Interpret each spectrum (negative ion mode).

MsmsSpectrum(spectrum="F1", precursor=551.1401, z="1-", collisionEnergy=27.5, ms2=[(59.014, 7, "C2H3O2-"), (61.988, 10), (69.035, 5, "C4H5O-"), (83.014, 5, "C4H3O2-"), (119.050, 49, "C8H7O-"), (123.009, 10), (124.017, 26, "C6H4O3-•"), (125.025, 53, "C6H5O3-"), (137.025, 5, "C7H5O3-"), (149.996, 41), (163.040, 34, "C9H7O3-"), (168.007, 61, "C7H4O5-•"), (169.014, 5, "C7H5O5-"), (551.140, 100, "C25H27O14- precursor")])
ID: Composition C25H27O14-; not identified further. Confidence 0.96.

MsmsSpectrum(spectrum="F2", precursor=549.1821, z="1-", collisionEnergy=27.5, ms2=[(59.014, 18, "C2H3O2-"), (71.014, 18, "C3H3O2-"), (89.025, 11, "C3H5O3-"), (101.025, 11, "C4H5O3-"), (149.025, 25, "C8H5O3-"), (164.048, 25, "C9H8O3-•"), (175.004, 19), (190.027, 58, "C10H6O4-•"), (205.051, 68, "C11H9O4-"), (206.057, 7), (221.082, 8, "C12H13O4-"), (223.061, 56, "C11H11O5-"), (265.072, 20, "C13H13O6-"), (549.182, 100, "C23H33O15- precursor")])
ID: Composition C23H33O15-; not identified further. Confidence 1.00.

MsmsSpectrum(spectrum="F3", precursor=547.2029, z="1-", collisionEnergy=27.5, ms2=[(59.014, 100, "C2H3O2-"), (61.988, 24), (71.014, 80, "C3H3O2-"), (85.030, 20, "C4H5O2-"), (89.025, 79, "C3H5O3-"), (101.025, 50, "C4H5O3-"), (113.025, 32, "C5H5O3-"), (119.035, 39, "C4H7O4-"), (125.025, 35, "C6H5O3-"), (148.053, 38, "C9H8O2-•"), (161.046, 14, "C6H9O5-"), (179.056, 24, "C6H11O6-"), (221.066, 23, "C8H13O7-"), (323.098, 57, "C12H19O10-")])
ID: Composition C24H35O14-; not identified further. Confidence 0.99.

MsmsSpectrum(spectrum="F4", precursor=545.1665, z="1-", collisionEnergy=27.5, ms2=[(61.988, 20), (107.014, 24), (123.045, 40, "C7H7O2-"), (125.025, 44, "C6H5O3-"), (151.004, 97), (167.035, 100, "C8H7O4-"), (175.004, 16), (187.077, 62, "C12H11O2-"), (202.064, 16, "C12H10O3-•"), (215.071, 53, "C13H11O3-"), (339.088, 26, "C19H15O6-"), (365.103, 32, "C21H17O6-"), (383.114, 92, "C21H19O7-"), (501.140, 23, "C25H25O11- loss of C2H4O")])
ID: Composition C27H29O12-; not identified further. Confidence 0.99.

MsmsSpectrum(spectrum="F5", precursor=545.1870, z="1-", collisionEnergy=27.5, ms2=[(61.988, 4), (71.014, 3, "C3H3O2-"), (85.030, 4, "C4H5O2-"), (99.009, 5, "C4H3O3-"), (113.025, 4, "C5H5O3-"), (113.996, 15, "C4H2O4-•"), (115.004, 7, "C4H3O4-"), (127.004, 4, "C5H3O4-"), (157.014, 5, "C6H5O5-"), (174.017, 11, "C6H6O6-•"), (181.124, 5, "C11H17O2-"), (225.113, 6, "C12H17O4-"), (485.166, 7, "C22H29O12- loss of C2H4O2"), (545.187, 100, "C24H33O14- precursor")])
ID: Ion formula probably C24H33O14-. Confidence 0.82.

MsmsSpectrum(spectrum="F6", precursor=551.2132, z="1-", collisionEnergy=27.5, ms2=[(59.014, 12, "C2H3O2-"), (61.988, 14), (119.050, 100, "C8H7O-"), (123.009, 10), (124.017, 25, "C6H4O3-•"), (125.025, 51, "C6H5O3-"), (149.996, 37), (163.040, 59, "C9H7O3-"), (168.007, 59, "C7H4O5-•"), (183.103, 8, "C10H15O3-"), (225.113, 8, "C12H17O4-"), (269.045, 8, "C15H9O5-"), (387.166, 8, "C18H27O9-"), (551.216, 30, "C27H35O12- precursor")])
ID: Ion formula probably C27H35O12-. Confidence 0.83.

MsmsSpectrum(spectrum="F7", precursor=545.1509, z="1-", collisionEnergy=27.5, ms2=[(59.014, 12, "C2H3O2-"), (61.988, 45), (71.014, 11, "C3H3O2-"), (133.030, 15, "C8H5O2-"), (147.045, 17, "C9H7O2-"), (161.025, 63, "C9H5O3-"), (187.077, 17, "C12H11O2-"), (189.056, 17, "C11H9O3-"), (201.056, 21, "C12H9O3-"), (219.066, 11, "C12H11O4-"), (263.056, 18, "C13H11O6-"), (323.077, 100, "C15H15O8-"), (324.080, 11), (545.148, 15, "C23H29O15- precursor")])
ID: Composition C23H29O15-; not identified further. Confidence 0.99.

MsmsSpectrum(spectrum="F8", precursor=549.2706, z="1-", collisionEnergy=27.5, ms2=[(59.014, 14, "C2H3O2-"), (61.988, 23), (71.014, 7, "C3H3O2-"), (119.050, 5, "C8H7O-"), (132.022, 14), (133.030, 5, "C8H5O2-"), (134.038, 13, "C8H6O2-•"), (137.025, 9, "C7H5O3-"), (160.017, 75), (161.021, 5), (175.040, 89, "C10H7O3-"), (176.044, 5), (193.051, 8, "C10H9O4-"), (549.270, 100, "C29H41O10- precursor")])
ID: Composition C29H41O10-; not identified further. Confidence 0.93.

MsmsSpectrum(spectrum="F9", precursor=547.2196, z="1-", collisionEnergy=27.5, ms2=[(59.014, 8, "C2H3O2-"), (61.988, 7), (71.014, 6, "C3H3O2-"), (93.035, 6, "C6H5O-"), (117.035, 27, "C8H5O-"), (119.050, 24, "C8H7O-"), (137.025, 8, "C7H5O3-"), (145.030, 100, "C9H5O2-"), (161.061, 9, "C10H9O2-"), (163.040, 33, "C9H7O3-"), (205.051, 11, "C11H9O4-"), (265.072, 9, "C13H13O6-"), (341.066, 9, "C18H13O7-"), (547.217, 63, "C28H35O11- precursor")])
ID: Ion C28H35O11-, likely [M-H]- of C28H36O11; structure open. Confidence 0.94.

MsmsSpectrum(spectrum="F10", precursor=550.1196, z="1-", collisionEnergy=27.5, ms2=[(59.014, 18, "C2H3O2-"), (61.988, 100), (71.014, 18, "C3H3O2-"), (133.030, 17, "C8H5O2-"), (135.045, 41, "C8H7O2-"), (145.030, 39, "C9H5O2-"), (161.025, 73, "C9H5O3-"), (179.035, 64, "C9H7O4-"), (221.046, 20, "C11H9O5-"), (251.056, 22, "C12H11O6-"), (281.066, 30, "C13H13O7-"), (323.077, 27, "C15H15O8-"), (341.088, 42, "C15H17O9-"), (487.124, 67)])
ID: Formula only (level 4): ion C24H24NO14-; adduct uncertain.

MsmsSpectrum(spectrum="F11", precursor=549.1821, z="1-", collisionEnergy=27.5, ms2=[(59.014, 18, "C2H3O2-"), (71.014, 18, "C3H3O2-"), (89.025, 11, "C3H5O3-"), (101.025, 11, "C4H5O3-"), (149.025, 25, "C8H5O3-"), (164.048, 25, "C9H8O3-•"), (175.004, 19), (190.027, 58, "C10H6O4-•"), (205.051, 68, "C11H9O4-"), (206.057, 7), (221.082, 8, "C12H13O4-"), (223.061, 56, "C11H11O5-"), (265.072, 20, "C13H13O6-"), (549.182, 100, "C23H33O15- precursor")])
ID: Composition C23H33O15-; not identified further. Likely class: Fatty Acyls. Confidence 1.00.

MsmsSpectrum(spectrum="F12", precursor=549.2181, z="1-", collisionEnergy=27.5, ms2=[(59.014, 65, "C2H3O2-"), (71.014, 55, "C3H3O2-"), (73.030, 15, "C3H5O2-"), (85.030, 17, "C4H5O2-"), (89.025, 52, "C3H5O3-"), (101.025, 42, "C4H5O3-"), (113.025, 19, "C5H5O3-"), (119.035, 20, "C4H7O4-"), (179.108, 21, "C11H15O2-"), (181.072, 41, "C6H13O6-"), (284.032, 23, "C15H8O6-•"), (325.114, 27, "C12H21O10-"), (343.125, 80, "C12H23O11-"), (549.217, 100, "C24H37O14- precursor")])
ID: Composition C24H37O14-; not identified further. Confidence 0.97.

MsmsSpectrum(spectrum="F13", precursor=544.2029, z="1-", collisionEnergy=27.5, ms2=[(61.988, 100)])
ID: The ion is best explained as C24H34NO13-.

MsmsSpectrum(spectrum="F14", precursor=545.1508, z="1-", collisionEnergy=27.5, ms2=[(71.014, 19, "C3H3O2-"), (99.009, 32, "C4H3O3-"), (111.009, 14, "C5H3O3-"), (112.988, 93, "C4HO4-"), (142.999, 28, "C5H3O5-"), (161.025, 50, "C9H5O3-"), (163.040, 13, "C9H7O3-"), (173.009, 100, "C6H5O6-"), (174.017, 26, "C6H6O6-•"), (191.035, 12, "C10H7O4-"), (262.048, 14, "C13H10O6-•"), (265.072, 13, "C13H13O6-"), (277.072, 26, "C14H13O6-"), (337.093, 36, "C16H17O8-")])
ID: Ion formula probably C23H29O15-. Confidence 0.87.

MsmsSpectrum(spectrum="F15", precursor=551.2339, z="1-", collisionEnergy=27.5, ms2=[(59.014, 21, "C2H3O2-"), (71.014, 17, "C3H3O2-"), (73.029, 8, "C3H5O2-"), (85.030, 6, "C4H5O2-"), (89.025, 13, "C3H5O3-"), (101.024, 12, "C4H5O3-"), (113.025, 6, "C5H5O3-"), (181.072, 11, "C6H13O6-"), (181.123, 15, "C11H17O2-"), (195.139, 7, "C12H19O2-"), (201.113, 5, "C10H17O4-"), (225.113, 12, "C12H17O4-"), (343.125, 6, "C12H23O11-"), (551.234, 100, "C24H39O14- precursor")])
ID: Composition C24H39O14-; not identified further. Confidence 1.00.

MsmsSpectrum(spectrum="F16", precursor=553.1345, z="1-", collisionEnergy=27.5, ms2=[(59.014, 7), (61.988, 12), (65.003, 7, "C4HO-"), (83.014, 5, "C4H3O2-"), (93.035, 16, "C6H5O-"), (107.014, 12), (119.050, 29, "C8H7O-"), (137.025, 29, "C7H5O3-"), (151.004, 41), (177.020, 4, "C9H5O4-"), (271.061, 100, "C15H11O5-"), (272.064, 10)])
ID: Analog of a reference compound (O=C(C=Cc1ccc(O)cc1)OC1C(Oc2cc(O)c3c(c2)OC(c2ccc(O)cc2)CC3=O)OC(CO)C(O)C1O); mass difference -26.0157, -C2H2. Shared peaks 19, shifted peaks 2. Likely C28H26O12, observed as [M-H]-. Treat the relationship as a lead only.

MsmsSpectrum(spectrum="F17", precursor=550.1408, z="1-", collisionEnergy=27.5, ms2=[(61.988, 100), (145.030, 28, "C9H5O2-"), (487.146, 21)])
ID: Level 4: C21H28NO16-.

MsmsSpectrum(spectrum="F18", precursor=547.2025, z="1-", collisionEnergy=27.5, ms2=[(59.014, 80, "C2H3O2-"), (71.014, 85, "C3H3O2-"), (88.988, 81, "C2HO4-"), (89.024, 100, "C3H5O3-"), (99.009, 15, "C4H3O3-"), (101.024, 18, "C4H5O3-"), (125.025, 49, "C6H5O3-"), (131.035, 14, "C5H7O4-"), (149.046, 18, "C5H9O5-"), (163.040, 29, "C9H7O3-"), (178.064, 21, "C10H10O3-•"), (191.056, 15, "C7H11O6-"), (233.066, 32, "C9H13O7-"), (293.088, 96, "C11H17O9-")])
ID: Composition C24H35O14-; not identified further. Confidence 0.97.

MsmsSpectrum(spectrum="F19", precursor=545.1143, z="1-", collisionEnergy=27.5, ms2=[(85.030, 6, "C4H5O2-"), (161.025, 13, "C9H5O3-"), (191.056, 100, "C7H11O6-"), (192.060, 5), (353.087, 18, "C16H17O9-")])
ID: Ion C22H25O16-, likely [M-H]- of C22H26O16; structure open. Confidence 0.91.

MsmsSpectrum(spectrum="F20", precursor=547.1660, z="1-", collisionEnergy=27.5, ms2=[(59.014, 4, "C2H3O2-"), (119.050, 79, "C8H7O-"), (145.030, 5, "C9H5O2-"), (163.040, 100, "C9H7O3-"), (164.043, 6), (325.093, 45, "C15H17O8-"), (326.095, 5), (547.165, 7, "C23H31O15- precursor")])
ID: Ion C23H31O15-, likely [M+CH3COO]- of C21H28O13; structure open. Confidence 0.94.
Ranked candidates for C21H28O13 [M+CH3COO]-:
  O=C(C=Cc1ccc(OC2OC(CO)C(O)C(O)C2O)cc1)OC1OC(CO)C(O)C(O)C1O (in silico): 14%
  other: 86%

MsmsSpectrum(spectrum="F21", precursor=545.3476, z="1-", collisionEnergy=27.5, ms2=[(57.034, 3, "C3H5O-"), (59.014, 17, "C2H3O2-"), (73.030, 3, "C3H5O2-"), (379.301, 2, "C27H39O-"), (467.316, 6, "C30H43O4- loss of C2H6O3"), (485.327, 50, "C30H45O5- loss of C2H4O2"), (486.331, 10), (545.348, 100, "C32H49O7- precursor")])
ID: Composition C32H49O7-; not identified further. Confidence 1.00.

MsmsSpectrum(spectrum="F22", precursor=549.2907, z="1-", collisionEnergy=27.5, ms2=[(59.014, 100, "C2H3O2-"), (61.988, 66), (71.014, 48, "C3H3O2-"), (73.029, 15, "C3H5O2-"), (85.030, 22, "C4H5O2-"), (89.024, 16, "C3H5O3-"), (101.025, 40, "C4H5O3-"), (113.025, 16, "C5H5O3-"), (131.035, 32, "C5H7O4-"), (161.046, 13, "C6H9O5-"), (357.228, 72, "C19H33O6-"), (358.231, 10), (489.270, 69, "C24H41O10- loss of C2H4O2"), (490.273, 12)])
ID: Composition C26H45O12-; not identified further. Confidence 0.99.

MsmsSpectrum(spectrum="F23", precursor=551.1766, z="1-", collisionEnergy=27.5, ms2=[(59.014, 32, "C2H3O2-"), (71.014, 8, "C3H3O2-"), (89.024, 8, "C3H5O3-"), (91.019, 20), (101.025, 7, "C4H5O3-"), (108.022, 25, "C6H4O2-•"), (123.009, 9), (135.009, 22), (137.025, 7, "C7H5O3-"), (152.012, 25, "C7H4O4-•"), (242.058, 7), (243.066, 100, "C14H11O4-"), (244.069, 9), (551.176, 86, "C26H31O13- precursor")])
ID: Ion C26H31O13-, likely [M-H]- of C26H32O13; structure open. Confidence 0.96.
Ranked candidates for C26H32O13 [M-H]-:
  benzyl 2-neohesperidosyloxy-6-hydroxybenzoate, CC1OC(OC2C(Oc3cccc(O)c3C(=O)OCc3ccccc3)OC(CO)C(O)C2O)C(O)C(O)C1O: 7%
  CC1OC(OCC2OC(Oc3ccc(C(=O)OCc4ccccc4)c(O)c3)C(O)C(O)C2O)C(O)C(O)C1O (in silico): 3%
  other: 90%

MsmsSpectrum(spectrum="F24", precursor=549.1607, z="1-", collisionEnergy=27.5, ms2=[(59.014, 4, "C2H3O2-"), (61.988, 7), (65.003, 6, "C4HO-"), (83.014, 4, "C4H3O2-"), (93.035, 6, "C6H5O-"), (107.014, 10), (119.050, 26, "C8H7O-"), (135.045, 5, "C8H7O2-"), (145.030, 5, "C9H5O2-"), (151.004, 41), (161.025, 5, "C9H5O3-"), (271.061, 100, "C15H11O5-"), (272.064, 9), (287.056, 6, "C15H11O6-")])
ID: Ion C26H29O13-, likely [M-H]- of C26H30O13; structure open. Confidence 0.99.

MsmsSpectrum(spectrum="F25", precursor=544.1667, z="1-", collisionEnergy=27.5, ms2=[(59.014, 7, "C2H3O2-"), (61.988, 100), (71.014, 4, "C3H3O2-"), (88.988, 5, "C2HO4-"), (93.035, 23, "C6H5O-"), (137.025, 36, "C7H5O3-"), (155.108, 10, "C9H15O2-"), (199.098, 10, "C10H15O4-"), (283.118, 4, "C14H19O6-"), (343.140, 7, "C16H23O8-"), (481.172, 14)])
ID: Precursor ion composition C23H30NO14-; no structure assigned.

MsmsSpectrum(spectrum="F26", precursor=552.1564, z="1-", collisionEnergy=27.5, ms2=[(61.988, 100), (145.030, 9, "C9H5O2-"), (489.161, 24)])
ID: Precursor ion composition C21H30NO16-; no structure assigned.

MsmsSpectrum(spectrum="F27", precursor=550.1408, z="1-", collisionEnergy=27.5, ms2=[(61.988, 100), (145.030, 28, "C9H5O2-"), (487.146, 21)])
ID: Level 4: C21H28NO16-.

MsmsSpectrum(spectrum="F28", precursor=549.1609, z="1-", collisionEnergy=27.5, ms2=[(59.014, 23, "C2H3O2-"), (61.988, 22), (107.014, 23), (125.025, 100, "C6H5O3-"), (135.045, 54, "C8H7O2-"), (151.004, 98), (153.020, 22, "C7H5O4-"), (161.025, 43, "C9H5O3-"), (177.019, 20, "C9H5O4-"), (178.999, 17), (275.056, 18, "C14H11O6-"), (285.040, 48, "C15H9O6-"), (287.056, 72, "C15H11O6-"), (303.051, 87, "C15H11O7-")])
ID: Composition C26H29O13-; not identified further. Likely class: Flavonoids. Confidence 1.00.

MsmsSpectrum(spectrum="F29", precursor=549.2186, z="1-", collisionEnergy=27.5, ms2=[(59.014, 66, "C2H3O2-"), (61.988, 30), (71.014, 53, "C3H3O2-"), (73.029, 23, "C3H5O2-"), (85.030, 21, "C4H5O2-"), (89.024, 50, "C3H5O3-"), (101.025, 38, "C4H5O3-"), (113.025, 23, "C5H5O3-"), (116.929, 34), (119.035, 16, "C4H7O4-"), (181.072, 41, "C6H13O6-"), (225.113, 18, "C12H17O4-"), (343.124, 62, "C12H23O11-"), (549.217, 100, "C24H37O14- precursor")])
ID: Composition C24H37O14-; not identified further. Confidence 0.97.

MsmsSpectrum(spectrum="F30", precursor=547.3636, z="1-", collisionEnergy=27.5, ms2=[(59.014, 54, "C2H3O2-"), (61.988, 69), (73.030, 5, "C3H5O2-"), (301.181, 9, "C19H25O3-"), (361.201, 4, "C21H29O5-"), (427.288, 4), (487.344, 100, "C30H47O5- loss of C2H4O2"), (488.349, 18), (547.366, 59, "C32H51O7- precursor")])
ID: Composition C32H51O7-; not identified further. Likely class: Prenol lipids. Confidence 0.99.

MsmsSpectrum(spectrum="F31", precursor=545.1657, z="1-", collisionEnergy=27.5, ms2=[(61.988, 6), (93.035, 52, "C6H5O-"), (107.014, 8), (123.045, 14, "C7H7O2-"), (125.025, 16, "C6H5O3-"), (137.025, 100, "C7H5O3-"), (151.004, 34), (167.035, 33, "C8H7O4-"), (187.077, 21, "C12H11O2-"), (215.071, 19, "C13H11O3-"), (339.087, 9, "C19H15O6-"), (365.103, 10, "C21H17O6-"), (383.114, 31, "C21H19O7-"), (501.140, 9, "C25H25O11- loss of C2H4O")])
ID: Ion C27H29O12-, likely [M-H]- of C27H30O12; structure open. Confidence 0.96.

MsmsSpectrum(spectrum="F32", precursor=543.3326, z="1-", collisionEnergy=27.5, ms2=[(59.014, 13, "C2H3O2-"), (383.295, 2, "C26H39O2-"), (421.312, 9, "C29H41O2-"), (437.306, 6, "C29H41O3-"), (439.323, 5, "C29H43O3-"), (465.301, 8, "C30H41O4- loss of C2H6O3"), (466.304, 2), (483.312, 49, "C30H43O5- loss of C2H4O2"), (484.315, 10), (543.332, 100, "C32H47O7- precursor")])
ID: Composition C32H47O7-; not identified further. Confidence 0.99.

MsmsSpectrum(spectrum="F33", precursor=547.1663, z="1-", collisionEnergy=27.5, ms2=[(59.014, 30, "C2H3O2-"), (71.014, 37, "C3H3O2-"), (72.993, 7, "C2HO3-"), (75.009, 15, "C2H3O3-"), (85.030, 31, "C4H5O2-"), (87.009, 11, "C3H3O3-"), (89.024, 13, "C3H5O3-"), (99.009, 9, "C4H3O3-"), (101.025, 11, "C4H5O3-"), (113.025, 36, "C5H5O3-"), (161.024, 12, "C9H5O3-"), (429.125, 63, "C15H25O14-"), (430.129, 6), (547.166, 100, "C23H31O15- precursor")])
ID: Ion formula probably C23H31O15-. Confidence 0.86.
